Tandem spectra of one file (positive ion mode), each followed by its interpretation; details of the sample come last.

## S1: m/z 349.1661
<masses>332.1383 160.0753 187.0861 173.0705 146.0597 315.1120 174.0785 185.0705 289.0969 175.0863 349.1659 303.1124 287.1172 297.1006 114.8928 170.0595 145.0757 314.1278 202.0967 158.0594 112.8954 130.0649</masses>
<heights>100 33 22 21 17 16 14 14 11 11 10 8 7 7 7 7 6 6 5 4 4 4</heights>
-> C20H21N4O2+; most likely C20H20N4O2 as [M+H]+. No structure assigned. Estimated probability 0.88. Observed at 3.1 min.
Annotated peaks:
- 130.0649 = C9H8N+
- 145.0757 = C9H9N2+
- 146.0597 = C9H8NO+
- 158.0594 = C10H8NO+
- 160.0753 = C10H10NO+
- 170.0595 = C11H8NO+
- 173.0705 = C10H9N2O+
- 174.0785 = C10H10N2O+•
- 175.0863 = C10H11N2O+
- 185.0705 = C11H9N2O+
- 187.0861 = C11H11N2O+
- 202.0967 = C11H12N3O+
- 287.1172 = C19H15N2O+ (loss of CH6N2O)
- 289.0969 = C18H13N2O2+ (loss of C2H8N2)
- 303.1124 = C19H15N2O2+ (loss of CH6N2)
- 314.1278 = C20H16N3O+ (loss of H2O + NH3)
- 332.1383 = C20H18N3O2+ (loss of NH3)
- 349.1659 = C20H21N4O2+ (precursor)

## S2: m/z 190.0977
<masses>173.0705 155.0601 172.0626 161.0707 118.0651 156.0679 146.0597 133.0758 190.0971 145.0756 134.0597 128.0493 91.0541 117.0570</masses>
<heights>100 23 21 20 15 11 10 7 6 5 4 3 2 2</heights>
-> C10H12N3O+; most likely C10H11N3O as [M+H]+. No structure assigned. Estimated probability 0.76. Observed at 3.1 min.
Annotated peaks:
- 118.0651 = C8H8N+ (loss of C2H4N2O)
- 133.0758 = C8H9N2+ (loss of C2H3NO)
- 145.0756 = C9H9N2+ (loss of CH3NO)
- 146.0597 = C9H8NO+ (loss of CH4N2)
- 155.0601 = C10H7N2+ (loss of H2O + NH3)
- 156.0679 = C10H8N2+•
- 161.0707 = C9H9N2O+ (loss of CH3N)
- 172.0626 = C10H8N2O+•
- 173.0705 = C10H9N2O+ (loss of NH3)
- 190.0971 = C10H12N3O+ (precursor)

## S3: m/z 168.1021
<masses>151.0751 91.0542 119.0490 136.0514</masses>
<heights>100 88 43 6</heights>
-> The ion is C9H14NO2+. Estimated probability 1.00. Observed at 3.1 min.
Annotated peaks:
- 91.0542 = C7H7+ (loss of C2H7NO2)
- 119.0490 = C8H7O+ (loss of CH7NO)
- 151.0751 = C9H11O2+ (loss of NH3)

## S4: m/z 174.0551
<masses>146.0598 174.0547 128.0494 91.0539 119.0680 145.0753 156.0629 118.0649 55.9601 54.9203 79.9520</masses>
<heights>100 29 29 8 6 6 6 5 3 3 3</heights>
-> The ion is C10H8NO2+. Estimated probability 1.00. Observed at 3.1 min.
Annotated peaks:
- 91.0539 = C7H7+ (loss of C3HNO2)
- 118.0649 = C8H8N+ (loss of C2O2)
- 128.0494 = C9H6N+ (loss of CH2O2)
- 146.0598 = C9H8NO+ (loss of CO)
- 174.0547 = C10H8NO2+ (precursor)

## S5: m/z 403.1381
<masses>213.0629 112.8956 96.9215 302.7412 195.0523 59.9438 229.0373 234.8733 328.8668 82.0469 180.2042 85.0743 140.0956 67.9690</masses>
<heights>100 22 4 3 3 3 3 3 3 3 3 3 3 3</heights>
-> No confident match or formula. Observed at 3.1 min.

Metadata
MS platform: Thermo Fusion
Run details: method: positive ion mode; material: metabolite standards; run type: standard
Dataset: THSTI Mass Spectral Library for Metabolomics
Keywords: metabolomics, standards
Repository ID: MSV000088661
